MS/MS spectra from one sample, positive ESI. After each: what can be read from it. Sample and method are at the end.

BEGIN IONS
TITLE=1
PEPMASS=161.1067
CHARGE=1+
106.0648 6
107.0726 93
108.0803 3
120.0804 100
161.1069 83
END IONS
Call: The ion is C10H13N2+. Likely class: Organonitrogen compounds. Elutes at 4.1 min.
Fragment ions: 161.1069 precursor; 120.0804 C8H10N+ (C2H3N lost); 107.0726 C7H9N+•; 106.0648 C7H8N+ (C3H5N lost)

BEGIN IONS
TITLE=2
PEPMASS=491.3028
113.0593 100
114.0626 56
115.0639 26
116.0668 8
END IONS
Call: Unknown. Elutes at 4.8 min.

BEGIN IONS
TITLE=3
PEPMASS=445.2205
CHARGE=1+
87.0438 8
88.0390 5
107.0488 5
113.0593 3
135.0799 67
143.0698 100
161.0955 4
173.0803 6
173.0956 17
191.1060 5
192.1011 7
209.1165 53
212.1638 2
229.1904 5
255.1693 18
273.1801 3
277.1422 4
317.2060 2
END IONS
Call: Ion C25H33O7+, likely [M+H]+ of C25H32O7; structure open. Likely class: Benzene and substituted derivatives. Elutes at 4.2 min.
Fragment ions: 209.1165 C12H17O3+; 191.1060 C12H15O2+; 173.0956 C12H13O+; 173.0803 C8H13O4+; 143.0698 C7H11O3+; 135.0799 C9H11O+; 107.0488 C7H7O+; 87.0438 C4H7O2+
Chance of each structure for C25H32O7 [M+H]+: C=C(C)C(=O)OCC(O)COc1ccc(C(C)(C)c2ccc(OCC(O)CO)cc2)cc1 (in silico) (19%); CC=CC(=O)OCC(O)COc1ccc(C(C)(C)c2ccc(OCC(O)CO)cc2)cc1 (in silico) (3%); none of these (78%)

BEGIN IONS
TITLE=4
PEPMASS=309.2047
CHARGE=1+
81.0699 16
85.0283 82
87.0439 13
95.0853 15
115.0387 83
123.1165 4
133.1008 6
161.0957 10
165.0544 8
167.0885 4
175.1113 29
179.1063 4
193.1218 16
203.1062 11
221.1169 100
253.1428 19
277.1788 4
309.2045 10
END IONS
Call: The ion is C18H29O4+. Elutes at 5.1 min.
Fragment ions: 309.2045 precursor; 277.1788 C17H25O3+ (CH4O lost); 253.1428 C14H21O4+ (C4H8 lost); 221.1169 C13H17O3+ (C5H12O lost); 193.1218 C12H17O2+; 179.1063 C11H15O2+; 175.1113 C12H15O+; 165.0544 C9H9O3+; 161.0957 C11H13O+; 133.1008 C10H13+; 115.0387 C5H7O3+; 95.0853 C7H11+; 87.0439 C4H7O2+; 85.0283 C4H5O2+; 81.0699 C6H9+

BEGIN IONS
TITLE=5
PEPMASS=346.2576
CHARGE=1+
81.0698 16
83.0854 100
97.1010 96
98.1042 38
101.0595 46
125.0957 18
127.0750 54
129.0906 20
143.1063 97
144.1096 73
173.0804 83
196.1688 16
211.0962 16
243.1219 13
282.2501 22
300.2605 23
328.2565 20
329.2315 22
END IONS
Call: The ion is C18H36NO5+. Elutes at 4.7 min.
Fragment ions: 329.2315 C18H33O5+ (NH3 lost); 196.1688 C12H22NO+; 173.0804 C8H13O4+; 143.1063 C8H15O2+; 129.0906 C7H13O2+; 127.0750 C7H11O2+; 125.0957 C8H13O+; 101.0595 C5H9O2+; 97.1010 C7H13+; 83.0854 C6H11+; 81.0698 C6H9+

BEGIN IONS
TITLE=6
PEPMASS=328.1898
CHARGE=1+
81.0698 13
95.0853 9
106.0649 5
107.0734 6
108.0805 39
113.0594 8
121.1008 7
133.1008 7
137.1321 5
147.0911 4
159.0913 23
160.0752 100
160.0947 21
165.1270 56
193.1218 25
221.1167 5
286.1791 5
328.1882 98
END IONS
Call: The ion is C20H26NO3+. Elutes at 5.1 min.
Fragment ions: 328.1882 precursor; 286.1791 C18H24NO2+ (C2H2O lost); 221.1167 C13H17O3+; 193.1218 C12H17O2+; 165.1270 C11H17O+; 160.0752 C10H10NO+; 137.1321 C10H17+; 133.1008 C10H13+; 121.1008 C9H13+; 113.0594 C6H9O2+; 108.0805 C7H10N+; 106.0649 C7H8N+; 95.0853 C7H11+; 81.0698 C6H9+

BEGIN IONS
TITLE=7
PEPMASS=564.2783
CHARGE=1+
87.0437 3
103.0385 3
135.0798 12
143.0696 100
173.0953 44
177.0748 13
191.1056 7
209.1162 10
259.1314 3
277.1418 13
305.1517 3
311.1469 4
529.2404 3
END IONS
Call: Level 3: related to the [M+NH4]+ ion of {(Propane-2,2-diyl)bis[(4,1-phenylene)oxy]-2-hydroxypropane-3,1-diyl} bis(2-methylprop-2-enoate), C=C(C)C(=O)OCC(O)COc1ccc(C(C)(C)c2ccc(OCC(O)COC(=O)C(=C)C)cc2)cc1, with +H2O2 (+34.0055 Da). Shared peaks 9, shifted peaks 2. Formula C29H38O10, [M+NH4]+. The link is tentative. Elutes at 4.1 min.
Fragment ions: 529.2404 C29H37O9+ (H2O + NH3 lost); 277.1418 C16H21O4+; 259.1314 C16H19O3+; 209.1162 C12H17O3+; 191.1056 C12H15O2+; 177.0748 C7H13O5+; 173.0953 C12H13O+; 143.0696 C7H11O3+; 135.0798 C9H11O+; 103.0385 C4H7O3+; 87.0437 C4H7O2+

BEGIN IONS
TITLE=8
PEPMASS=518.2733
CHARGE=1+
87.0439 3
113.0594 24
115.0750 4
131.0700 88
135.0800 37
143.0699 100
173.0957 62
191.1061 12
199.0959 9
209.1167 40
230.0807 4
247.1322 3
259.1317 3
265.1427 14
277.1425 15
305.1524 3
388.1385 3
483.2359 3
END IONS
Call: Ion C28H40NO8+, likely [M+NH4]+ of C28H36O8; structure open. Likely class: Benzene and substituted derivatives. Elutes at 4.9 min.
Fragment ions: 277.1425 C16H21O4+; 265.1427 C15H21O4+; 209.1167 C12H17O3+; 199.0959 C10H15O4+; 191.1061 C12H15O2+; 173.0957 C12H13O+; 143.0699 C7H11O3+; 135.0800 C9H11O+; 131.0700 C6H11O3+; 115.0750 C6H11O2+; 113.0594 C6H9O2+
Chance of each structure for C28H36O8 [M+NH4]+: C=C(C)C(=O)OCC(O)COc1ccc(C(C)(C)c2ccc(OCC(O)COC(=O)CC)cc2)cc1 (in silico) (19%); C=CC(O)OCC(O)COc1ccc(C(C)(C)c2ccc(OCC(O)COC3OC3C=C)cc2)cc1 (4%); none of these (77%)

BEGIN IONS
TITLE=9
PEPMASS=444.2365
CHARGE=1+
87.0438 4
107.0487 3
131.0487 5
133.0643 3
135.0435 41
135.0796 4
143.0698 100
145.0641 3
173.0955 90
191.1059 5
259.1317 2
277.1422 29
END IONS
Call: The ion is C25H34NO6+. Likely class: Benzene and substituted derivatives. Elutes at 4.7 min.
Fragment ions: 277.1422 C16H21O4+; 191.1059 C12H15O2+; 173.0955 C12H13O+; 143.0698 C7H11O3+; 135.0435 C8H7O2+; 131.0487 C9H7O+

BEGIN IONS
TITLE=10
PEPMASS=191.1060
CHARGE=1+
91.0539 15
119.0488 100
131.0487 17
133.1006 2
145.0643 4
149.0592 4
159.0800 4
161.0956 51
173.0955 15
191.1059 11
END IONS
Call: The ion is C12H15O2+. May be an in-source fragment. Elutes at 4.4 min.
Fragment ions: 191.1059 precursor; 173.0955 C12H13O+ (H2O lost); 161.0956 C11H13O+ (CH2O lost); 145.0643 C10H9O+ (C2H6O lost); 131.0487 C9H7O+ (C3H8O lost); 119.0488 C8H7O+ (C4H8O lost); 91.0539 C7H7+

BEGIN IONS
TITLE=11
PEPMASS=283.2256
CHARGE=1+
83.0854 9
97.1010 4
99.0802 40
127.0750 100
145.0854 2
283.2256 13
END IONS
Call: The ion is C17H31O3+. Elutes at 4.6 min.
Fragment ions: 283.2256 precursor; 127.0750 C7H11O2+; 99.0802 C6H11O+; 83.0854 C6H11+

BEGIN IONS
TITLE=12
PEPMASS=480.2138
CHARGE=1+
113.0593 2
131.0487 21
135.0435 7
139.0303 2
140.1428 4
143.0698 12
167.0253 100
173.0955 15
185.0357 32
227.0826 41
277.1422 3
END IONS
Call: Ion C25H35ClNO6+, likely [M+NH4]+ of C25H31ClO6; structure open. Likely class: Benzene and substituted derivatives. Elutes at 5.1 min.
Fragment ions: 227.0826 C12H16ClO2+; 185.0357 C9H10ClO2+; 173.0955 C12H13O+; 167.0253 C9H8ClO+; 143.0698 C7H11O3+; 135.0435 C8H7O2+; 131.0487 C9H7O+
Chance of each structure for C25H31ClO6 [M+NH4]+: C=C(C)C(=O)OCC(O)COc1ccc(C(C)(C)c2ccc(OCC(O)CCl)cc2)cc1 (in silico) (22%); none of these (78%)

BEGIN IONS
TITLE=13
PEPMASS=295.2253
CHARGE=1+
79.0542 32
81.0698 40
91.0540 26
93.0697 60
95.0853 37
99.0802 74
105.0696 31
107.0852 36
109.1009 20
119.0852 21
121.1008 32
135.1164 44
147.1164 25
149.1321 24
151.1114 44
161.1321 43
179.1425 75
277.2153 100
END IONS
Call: Ion C18H31O3+, likely [M+H]+ of C18H30O3; structure open. Elutes at 5.3 min.
Fragment ions: 277.2153 C18H29O2+ (H2O lost); 179.1425 C12H19O+; 161.1321 C12H17+; 151.1114 C10H15O+; 149.1321 C11H17+; 147.1164 C11H15+; 135.1164 C10H15+; 121.1008 C9H13+; 119.0852 C9H11+; 109.1009 C8H13+; 107.0852 C8H11+; 105.0696 C8H9+; 99.0802 C6H11O+; 95.0853 C7H11+; 93.0697 C7H9+; 91.0540 C7H7+; 81.0698 C6H9+; 79.0542 C6H7+

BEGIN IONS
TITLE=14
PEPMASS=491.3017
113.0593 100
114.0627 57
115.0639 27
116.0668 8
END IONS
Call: Not annotated. Elutes at 4.8 min.

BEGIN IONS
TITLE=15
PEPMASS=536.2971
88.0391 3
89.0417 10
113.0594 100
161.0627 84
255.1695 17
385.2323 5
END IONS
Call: Unknown. Elutes at 5.1 min.

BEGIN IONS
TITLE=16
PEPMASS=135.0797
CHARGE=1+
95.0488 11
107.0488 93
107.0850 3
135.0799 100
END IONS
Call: The ion is C9H11O+. Likely class: Phenol ethers. Elutes at 4.1 min.
Fragment ions: 135.0799 precursor; 107.0488 C7H7O+ (C2H4 lost); 95.0488 C6H7O+ (C3H4 lost)

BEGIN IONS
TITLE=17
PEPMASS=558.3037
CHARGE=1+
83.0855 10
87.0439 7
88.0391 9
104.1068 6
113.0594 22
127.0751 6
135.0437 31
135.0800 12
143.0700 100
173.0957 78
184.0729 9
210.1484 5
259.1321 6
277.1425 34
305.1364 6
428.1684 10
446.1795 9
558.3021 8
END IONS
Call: Ion C31H44NO8+, likely [M+NH4]+ of C31H40O8; structure open. Likely class: Benzene and substituted derivatives. Elutes at 5.3 min.
Fragment ions: 558.3021 precursor; 446.1795 C23H28NO8+; 428.1684 C23H26NO7+; 277.1425 C16H21O4+; 259.1321 C16H19O3+; 210.1484 C12H20NO2+; 173.0957 C12H13O+; 143.0700 C7H11O3+; 135.0800 C9H11O+; 135.0437 C8H7O2+; 127.0751 C7H11O2+; 113.0594 C6H9O2+; 87.0439 C4H7O2+; 83.0855 C6H11+
Chance of each structure for C31H40O8 [M+NH4]+: C=C(C)C(=O)OCC(O)COc1ccc(C(C)(C)c2ccc(OCC(COC(=O)C(=C)C)OCC)cc2)cc1 (in silico) (16%); C=C(C)C(=O)OCC(O)COc1c(C)cc(Cc2cc(C)c(OCC(O)COC(=O)C(=C)C)c(C)c2)cc1C (7%); none of these (77%)

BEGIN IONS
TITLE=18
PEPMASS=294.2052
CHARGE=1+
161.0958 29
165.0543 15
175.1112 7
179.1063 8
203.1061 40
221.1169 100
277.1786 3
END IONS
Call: The ion is C17H28NO3+. Likely class: Benzene and substituted derivatives. Elutes at 5.2 min.
Fragment ions: 221.1169 C13H17O3+ (C4H11N lost); 179.1063 C11H15O2+; 175.1112 C12H15O+; 165.0543 C9H9O3+; 161.0958 C11H13O+

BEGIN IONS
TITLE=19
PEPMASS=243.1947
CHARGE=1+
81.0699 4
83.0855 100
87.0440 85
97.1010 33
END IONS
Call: The ion is C14H27O3+. Elutes at 4.9 min.
Fragment ions: 97.1010 C7H13+; 87.0440 C4H7O2+; 83.0855 C6H11+; 81.0699 C6H9+

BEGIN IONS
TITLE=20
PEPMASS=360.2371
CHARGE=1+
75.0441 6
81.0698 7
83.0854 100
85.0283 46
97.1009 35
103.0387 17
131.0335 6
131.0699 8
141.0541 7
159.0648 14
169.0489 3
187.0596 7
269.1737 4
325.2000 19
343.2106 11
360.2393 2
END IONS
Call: Tentative composition C18H34NO6+. Elutes at 5.2 min.
Fragment ions: 360.2393 precursor; 343.2106 C18H31O6+ (NH3 lost); 325.2000 C18H29O5+ (H2O + NH3 lost); 187.0596 C8H11O5+; 159.0648 C7H11O4+; 141.0541 C7H9O3+; 131.0699 C6H11O3+; 131.0335 C5H7O4+; 103.0387 C4H7O3+; 97.1009 C7H13+; 85.0283 C4H5O2+; 83.0854 C6H11+; 81.0698 C6H9+; 75.0441 C3H7O2+

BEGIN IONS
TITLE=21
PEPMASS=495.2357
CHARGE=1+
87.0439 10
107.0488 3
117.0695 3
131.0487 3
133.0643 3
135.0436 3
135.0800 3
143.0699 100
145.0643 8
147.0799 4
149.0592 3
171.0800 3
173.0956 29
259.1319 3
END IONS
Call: The ion is C29H35O7+. Likely class: Benzene and substituted derivatives. Elutes at 5.2 min.
Fragment ions: 173.0956 C12H13O+; 145.0643 C10H9O+; 143.0699 C7H11O3+; 87.0439 C4H7O2+

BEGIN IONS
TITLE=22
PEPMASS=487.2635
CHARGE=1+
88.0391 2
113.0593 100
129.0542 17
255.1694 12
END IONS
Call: The ion is C23H39N2O9+. Likely class: Carboxylic acids and derivatives. Elutes at 4.5 min.
Fragment ions: 255.1694 C13H23N2O3+; 129.0542 C6H9O3+; 113.0593 C6H9O2+

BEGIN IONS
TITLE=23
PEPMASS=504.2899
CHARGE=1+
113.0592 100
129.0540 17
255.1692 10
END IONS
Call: Ion C23H42N3O9+, likely [M+NH4]+ of C23H38N2O9; structure open. Likely class: Carboxylic acids and derivatives. Elutes at 4.4 min.
Fragment ions: 255.1692 C13H23N2O3+; 129.0540 C6H9O3+; 113.0592 C6H9O2+

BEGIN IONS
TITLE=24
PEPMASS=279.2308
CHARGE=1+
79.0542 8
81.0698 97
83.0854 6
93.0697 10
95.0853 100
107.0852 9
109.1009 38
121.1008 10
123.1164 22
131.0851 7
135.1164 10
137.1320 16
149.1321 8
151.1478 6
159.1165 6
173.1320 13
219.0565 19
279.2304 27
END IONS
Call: C18H30O2, seen as [M+H]+: FA 18:3. Belongs to fatty acid. Elutes at 5.1 min.
Fragment ions: 279.2304 precursor; 151.1478 C11H19+; 149.1321 C11H17+; 137.1320 C10H17+; 135.1164 C10H15+; 131.0851 C10H11+; 123.1164 C9H15+; 121.1008 C9H13+; 109.1009 C8H13+; 107.0852 C8H11+; 95.0853 C7H11+; 93.0697 C7H9+; 83.0854 C6H11+; 81.0698 C6H9+; 79.0542 C6H7+

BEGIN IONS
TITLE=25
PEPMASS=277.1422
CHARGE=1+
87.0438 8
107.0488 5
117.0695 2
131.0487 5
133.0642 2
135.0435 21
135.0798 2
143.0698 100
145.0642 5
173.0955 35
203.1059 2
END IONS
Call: Tentative composition C16H21O4+. Elutes at 4.3 min.
Fragment ions: 173.0955 C12H13O+; 145.0642 C10H9O+; 143.0698 C7H11O3+; 135.0435 C8H7O2+; 131.0487 C9H7O+; 107.0488 C7H7O+; 87.0438 C4H7O2+

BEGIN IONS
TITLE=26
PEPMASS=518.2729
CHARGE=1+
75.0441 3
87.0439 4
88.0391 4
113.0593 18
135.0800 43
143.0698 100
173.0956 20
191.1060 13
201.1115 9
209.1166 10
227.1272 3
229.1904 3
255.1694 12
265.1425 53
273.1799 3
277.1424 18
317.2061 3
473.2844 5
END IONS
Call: Ion C28H40NO8+, likely [M+NH4]+ of C28H36O8; structure open. Likely class: Benzene and substituted derivatives. Elutes at 4.5 min.
Fragment ions: 277.1424 C16H21O4+; 265.1425 C15H21O4+; 209.1166 C12H17O3+; 201.1115 C10H17O4+; 191.1060 C12H15O2+; 173.0956 C12H13O+; 143.0698 C7H11O3+; 135.0800 C9H11O+; 113.0593 C6H9O2+
Chance of each structure for C28H36O8 [M+NH4]+: C=C(C)C(=O)OCC(O)COc1ccc(C(C)(C)c2ccc(OCC(O)COC(=O)CC)cc2)cc1 (in silico) (19%); C=CC(O)OCC(O)COc1ccc(C(C)(C)c2ccc(OCC(O)COC3OC3C=C)cc2)cc1 (4%); none of these (77%)

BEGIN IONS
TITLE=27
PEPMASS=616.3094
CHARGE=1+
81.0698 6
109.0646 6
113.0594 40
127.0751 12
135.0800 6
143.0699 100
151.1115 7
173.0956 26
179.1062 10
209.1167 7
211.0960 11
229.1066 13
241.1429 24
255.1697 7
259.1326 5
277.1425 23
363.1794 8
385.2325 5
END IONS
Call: Ion C33H46NO10+, likely [M+NH4]+ of C33H42O10; structure open. Likely class: Benzene and substituted derivatives. Elutes at 4.9 min.
Fragment ions: 363.1794 C20H27O6+; 277.1425 C16H21O4+; 259.1326 C16H19O3+; 241.1429 C13H21O4+; 229.1066 C11H17O5+; 211.0960 C11H15O4+; 209.1167 C12H17O3+; 179.1062 C11H15O2+; 173.0956 C12H13O+; 151.1115 C10H15O+; 143.0699 C7H11O3+; 135.0800 C9H11O+; 127.0751 C7H11O2+; 113.0594 C6H9O2+; 109.0646 C7H9O+; 81.0698 C6H9+

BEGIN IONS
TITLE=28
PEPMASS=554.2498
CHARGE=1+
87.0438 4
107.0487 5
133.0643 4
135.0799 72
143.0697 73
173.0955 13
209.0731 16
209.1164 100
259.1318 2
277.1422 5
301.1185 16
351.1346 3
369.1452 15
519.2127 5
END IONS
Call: Ion C28H41ClNO8+, likely [M+NH4]+ of C28H37ClO8; structure open. Likely class: Benzene and substituted derivatives. Elutes at 4.5 min.
Fragment ions: 519.2127 C28H36ClO7+ (H2O + NH3 lost); 369.1452 C19H26ClO5+; 301.1185 C15H22ClO4+; 277.1422 C16H21O4+; 209.1164 C12H17O3+; 209.0731 C12H14ClO+; 173.0955 C12H13O+; 143.0697 C7H11O3+; 135.0799 C9H11O+; 107.0487 C7H7O+

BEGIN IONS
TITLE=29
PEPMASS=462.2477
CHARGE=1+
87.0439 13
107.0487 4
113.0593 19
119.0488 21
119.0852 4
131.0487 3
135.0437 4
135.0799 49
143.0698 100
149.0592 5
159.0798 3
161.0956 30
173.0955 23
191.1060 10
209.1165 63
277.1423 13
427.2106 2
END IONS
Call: Ion C25H36NO7+, likely [M+NH4]+ of C25H32O7; structure open. Likely class: Benzene and substituted derivatives. Elutes at 4.5 min.
Fragment ions: 277.1423 C16H21O4+; 209.1165 C12H17O3+; 191.1060 C12H15O2+; 173.0955 C12H13O+; 161.0956 C11H13O+; 149.0592 C9H9O2+; 143.0698 C7H11O3+; 135.0799 C9H11O+; 119.0488 C8H7O+; 113.0593 C6H9O2+; 87.0439 C4H7O2+
Chance of each structure for C25H32O7 [M+NH4]+: C=C(C)C(=O)OCC(O)COc1ccc(C(C)(C)c2ccc(OCC(O)CO)cc2)cc1 (in silico) (23%); none of these (77%)

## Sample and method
Source: Homo sapiens
Mass spectrometer: Q Exactive
Material: tooth powder
Method: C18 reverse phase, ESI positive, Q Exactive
Extract: methanol-water (1:1)
Clinical group: no disease reported
Study: phase2 1000 teeth
MassIVE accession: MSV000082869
